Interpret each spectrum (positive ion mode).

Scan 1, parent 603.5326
# BIG PEAKS (>50%)
95.0852 [C7H11+],603.5348 [precursor]
# MID-SIZE PEAKS (15-50%)
97.1008 [C7H13+],109.1010 [C8H13+],123.1167 [C9H15+],263.2368 [C18H31O+]
# SMALL PEAKS (<15%)
91.0536 [C7H7+],93.0696 [C7H9+],97.0645,99.0801,105.0697 [C8H9+],107.0853 [C8H11+],111.0802,111.1167 [C8H15+],119.0854 [C9H11+],121.1010 [C9H13+],125.1325,133.1011 [C10H13+],135.1168 [C10H15+],137.1324 [C10H17+],147.1167 [C11H15+],149.1322 [C11H17+],151.1482 [C11H19+],153.1273 [C10H17O+],161.1320 [C12H17+],163.1481 [C12H19+],165.1632,175.1479 [C13H19+],177.1644,189.1630,193.1577,207.1763,245.2260 [C18H29+],249.2584 [C18H33+],267.2676 [C18H35O+],319.2646
Assignment: C39H71O4+; most likely C39H72O5 as [M+H-H2O]+. No structure assigned. Confidence 0.92. It comes off at 1029 s.

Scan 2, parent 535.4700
# BIG PEAKS (>50%)
535.4713 [precursor]
# MID-SIZE PEAKS (15-50%)
95.0851 [C7H11+],97.1007 [C7H13+],109.1009 [C8H13+],121.1009 [C9H13+],135.1167 [C10H15+],209.1896 [C14H25O+]
# SMALL PEAKS (<15%)
91.0540,93.0696 [C7H9+],97.0650,99.0804 [C6H11O+],107.0852 [C8H11+],111.0802 [C7H11O+],111.1164 [C8H15+],113.0957,120.9403,123.1166 [C9H15+],125.0956,125.1320,137.1323 [C10H17+],139.1105,139.1477,149.1320 [C11H17+],151.1480 [C11H19+],153.1266 [C10H17O+],165.1629,169.8048,186.2318,191.1790 [C14H23+],235.2415 [C17H31+],246.1565,253.2521 [C17H33O+],281.6895
Assignment: The ion is C34H63O4+. Class: Glycerolipids. Confidence 0.95. It comes off at 1062 s.

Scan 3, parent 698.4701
# BIG PEAKS (>50%)
164.0081 [C2H8NNaO4P+],535.4719 [C34H63O4+],557.4536 [C34H62NaO4+]
# MID-SIZE PEAKS (15-50%)
120.9659,655.4301 [C34H65NaO8P+]
# SMALL PEAKS (<15%)
95.0852,109.1009,121.1010,145.9976 [C2H6NNaO3P+],191.1794,209.1897,253.2528,385.1750 [C17H31NaO6P+],403.1855,429.2375,447.2474,575.4645,698.4719 [precursor]
Assignment: C36H70NNaO8P+; most likely C36H70NO8P as [M+Na]+. No structure assigned. Confidence 0.99. It comes off at 1062 s.

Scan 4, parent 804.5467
# BIG PEAKS (>50%)
621.4838
# MID-SIZE PEAKS (15-50%)
146.9815 [C2H5NaO4P+],599.5029 [C39H67O4+],745.4764 [C41H71NaO8P+]
# SMALL PEAKS (<15%)
184.0730,203.1791,313.2731 [C19H37O3+],441.2372,489.2371 [C25H39NaO6P+],804.5498 [precursor]
Assignment: C44H80NNaO8P+; most likely C44H80NO8P as [M+Na]+. No structure assigned. Confidence 0.95. It comes off at 1111 s.

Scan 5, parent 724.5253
# BIG PEAKS (>50%)
361.2733 [C23H37O3+]
# MID-SIZE PEAKS (15-50%)
203.1791 [C15H23+],266.2838 [C18H36N+],364.2605 [C18H39NO4P+]
# SMALL PEAKS (<15%)
93.0695 [C7H9+],95.0851 [C7H11+],97.0644,105.0695 [C8H9+],107.0852 [C8H11+],109.1009 [C8H13+],117.0696 [C9H9+],119.0853 [C9H11+],121.1009 [C9H13+],123.0802,123.1168,129.0544 [C6H9O3+],129.0694,131.0853 [C10H11+],133.1010 [C10H13+],135.1166 [C10H15+],143.0853,145.1010 [C11H13+],147.1166 [C11H15+],149.1321,157.1008 [C12H13+],159.1166,161.1324 [C12H17+],171.1165 [C13H15+],175.1477,185.1323,189.1636,201.1642,269.2260 [C20H29+],284.2938,287.2366,438.2967
Assignment: The ion is C41H75NO7P+. Confidence 1.00. It comes off at 1196 s.

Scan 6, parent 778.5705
# BIG PEAKS (>50%)
387.2890 [C25H39O3+]
# MID-SIZE PEAKS (15-50%)
392.2918 [C20H43NO4P+]
# SMALL PEAKS (<15%)
91.0538 [C7H7+],93.0695 [C7H9+],95.0851 [C7H11+],97.0646,105.0696 [C8H9+],107.0853 [C8H11+],109.1009,117.0696,119.0853 [C9H11+],121.1010 [C9H13+],123.1167,129.0544,131.0854 [C10H11+],133.1010 [C10H13+],135.1167,143.0854,145.1010,147.1166,149.1323,157.1011,159.1166,161.1322,171.1167,173.1323,175.1478,201.1633,203.1792,269.2261,294.3152 [C20H40N+],307.2990,312.3257,320.3307,361.2734 [C23H37O3+],418.3076
Assignment: The ion is C45H81NO7P+. Confidence 1.00. It comes off at 1299 s.

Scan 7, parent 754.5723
# BIG PEAKS (>50%)
363.2887 [C23H39O3+]
# MID-SIZE PEAKS (15-50%)
392.2919 [C20H43NO4P+]
# SMALL PEAKS (<15%)
91.0539,93.0695,95.0851 [C7H11+],105.0696,107.0852,109.1009 [C8H13+],119.0853,121.1009,123.1166,131.0853,133.1010,135.1167,145.1011,147.1167,149.1323,163.1478,173.1324,184.0731,289.2525,294.3151 [C20H40N+],312.3252
Assignment: The ion is C43H81NO7P+. Confidence 1.00. It comes off at 1329 s.

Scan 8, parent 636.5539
# BIG PEAKS (>50%)
337.2730 [C21H37O3+],339.2888 [C21H39O3+]
# MID-SIZE PEAKS (15-50%)
601.5176 [C39H69O4+]
# SMALL PEAKS (<15%)
93.0698,95.0851 [C7H11+],97.1004 [C7H13+],104.8904,107.0855 [C8H11+],109.1007 [C8H13+],111.1162,121.1011 [C9H13+],123.1170 [C9H15+],133.1013,135.1171 [C10H15+],137.1329 [C10H17+],149.1321 [C11H17+],161.1315,163.1484,245.2245,247.2395,263.2366 [C18H31O+],265.2520 [C18H33O+],295.1481,364.1154,388.6650,410.9294,448.7043,524.6373,613.3419
Assignment: Fragments are those of a diacylglycerol. Mass fits DG 18:1_18:2, C39H70O5, as [M+NH4]+. Chain lengths come from the fragments; sn-positions and double-bond positions are open. It comes off at 1331 s.

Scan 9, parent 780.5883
# BIG PEAKS (>50%)
361.2736 [C23H37O3+]
# MID-SIZE PEAKS (15-50%)
203.1794 [C15H23+],322.3466 [C22H44N+],420.3232
# SMALL PEAKS (<15%)
91.0538 [C7H7+],93.0696 [C7H9+],95.0852 [C7H11+],97.0644,107.0853 [C8H11+],109.1010 [C8H13+],117.0697 [C9H9+],119.0854 [C9H11+],121.1010 [C9H13+],123.0804,123.1166,129.0546 [C6H9O3+],129.0696,131.0854 [C10H11+],133.1010 [C10H13+],135.1169 [C10H15+],143.0851,145.1013 [C11H13+],147.1168 [C11H15+],149.1322,157.1011 [C12H13+],159.1168,161.1323,171.1166 [C13H15+],175.1482,185.1324,187.1478,189.1633,201.1637,269.2262 [C20H29+],340.3574,494.3621
Assignment: The ion is C45H83NO7P+. Class: Glycerophospholipids. Confidence 1.00. It comes off at 1369 s.

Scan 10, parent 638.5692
# BIG PEAKS (>50%)
339.2886 [C21H39O3+]
# MID-SIZE PEAKS (15-50%)
603.5350 [C39H71O4+]
# SMALL PEAKS (<15%)
97.1016 [C7H13+],136.0095,144.9899,162.8298,169.0198,244.7531,265.2545,275.0340,556.1164,559.2767,580.4058,588.2382,618.2464
Assignment: [M+NH4]+ of DG 18:1_18:1, C39H72O5 (rule-based lipid annotation). It comes off at 1388 s.

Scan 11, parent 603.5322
# BIG PEAKS (>50%)
603.5342 [precursor]
# MID-SIZE PEAKS (15-50%)
95.0851 [C7H11+],97.1008 [C7H13+],109.1009 [C8H13+],121.1009 [C9H13+],135.1167 [C10H15+],149.1322 [C11H17+],247.2418 [C18H31+],265.2523 [C18H33O+]
# SMALL PEAKS (<15%)
93.0695 [C7H9+],97.0644 [C6H9O+],99.0802 [C6H11O+],107.0853 [C8H11+],111.0800 [C7H11O+],111.1166 [C8H15+],113.0957 [C7H13O+],123.1167 [C9H15+],125.0957 [C8H13O+],125.1324 [C9H17+],127.1121,137.1324 [C10H17+],139.1117 [C9H15O+],141.1264,151.1479 [C11H19+],153.1275 [C10H17O+],163.1478 [C12H19+],165.1634 [C12H21+],167.1429,177.1635 [C13H21+],179.1789,191.1790 [C14H23+],205.1939,264.2683,339.2890 [C21H39O3+],529.4986 [C36H65O2+],584.5690
Assignment: The ion is C39H71O4+. Confidence 1.00. It comes off at 1390 s.

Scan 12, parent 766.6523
# BIG PEAKS (>50%)
264.2682 [C18H34N+]
# SMALL PEAKS (<15%)
236.2372 [C16H30N+],250.2526,252.2682 [C17H34N+],266.2839,282.2787 [C18H36NO+],340.3571,574.5921,586.5914,588.6074 [C40H78NO+],604.6017
Assignment: C46H88NO7+; most likely C46H89NO8 as [M+H-H2O]+. No structure assigned. Class: Sphingolipids. Confidence 0.99. It comes off at 1399 s.

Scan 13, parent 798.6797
# BIG PEAKS (>50%)
184.0729
# MID-SIZE PEAKS (15-50%)
264.2680 [C18H34N+]
# SMALL PEAKS (<15%)
162.9544,173.1189,185.0762,228.8721,250.2505,252.2683 [C17H34N+],282.2773 [C18H36NO+],331.0008,426.0812,485.3533,615.6321,669.1633,733.1297,747.5032
Assignment: Fragments are those of a hexosylceramide. Mass fits HexCer 18:1;O2/23:0, C47H91NO8, as [M+H]+. It comes off at 1429 s.

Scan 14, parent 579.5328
# BIG PEAKS (>50%)
579.5342 [precursor]
# MID-SIZE PEAKS (15-50%)
95.0851 [C7H11+],97.1008 [C7H13+],109.1009 [C8H13+],123.1166 [C9H15+]
# SMALL PEAKS (<15%)
99.0799,99.1166,111.1165 [C8H15+],125.1323 [C9H17+],137.1324 [C10H17+],139.1486,151.1478 [C11H19+],165.1635 [C12H21+],179.1792,193.1951,221.2262 [C16H29+],239.2366 [C16H31O+],249.2572 [C18H33+],267.2678 [C18H35O+]
Assignment: The ion is C37H71O4+. Confidence 1.00. It comes off at 1436 s.

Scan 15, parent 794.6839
# BIG PEAKS (>50%)
264.2681 [C18H34N+]
# SMALL PEAKS (<15%)
252.2681 [C17H34N+],266.2837,282.2786 [C18H36NO+],368.3880,602.6228,614.6232,616.6378 [C42H82NO+],632.6332,794.6874 [precursor]
Assignment: C48H92NO7+; most likely C48H93NO8 as [M+H-H2O]+. No structure assigned. Class: Sphingolipids. Confidence 0.99. It comes off at 1454 s.

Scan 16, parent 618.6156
# BIG PEAKS (>50%)
264.2680 [C18H34N+],600.5535
# MID-SIZE PEAKS (15-50%)
588.5472
# SMALL PEAKS (<15%)
250.2208,252.2370,268.2914,278.2722,282.2426 [C17H32NO2+],354.3391
Assignment: Lipid: Cer 18:1;O2/23:0 (C41H81NO3, [M+H-H2O]+). Double-bond positions are not determined. It comes off at 1481 s.

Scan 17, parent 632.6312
# BIG PEAKS (>50%)
264.2684 [C18H34N+]
# MID-SIZE PEAKS (15-50%)
252.2687 [C17H34N+],265.2717,282.2790 [C18H36NO+]
# SMALL PEAKS (<15%)
253.2723,266.2852,278.2843,283.2821,292.2998,368.3889,614.6235
Assignment: [M+H-H2O]+ of Cer 18:1;O2/24:0, C42H83NO3 (rule-based lipid annotation). It comes off at 1502 s.

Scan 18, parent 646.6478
# BIG PEAKS (>50%)
278.2836 [C19H36N+]
# MID-SIZE PEAKS (15-50%)
296.2943 [C19H38NO+]
# SMALL PEAKS (<15%)
252.2681,264.2684 [C18H34N+],266.2839 [C18H36N+],282.2787,368.3885,628.6382
Assignment: The ion is C43H84NO2+. Confidence 0.99. It comes off at 1520 s.

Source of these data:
Sample origin: Homo sapiens
Mass spectrometer: LTQ Velos ETD
Method: LC-MS/MS lipidomics, positive mode
Material: blood plasma
Clinical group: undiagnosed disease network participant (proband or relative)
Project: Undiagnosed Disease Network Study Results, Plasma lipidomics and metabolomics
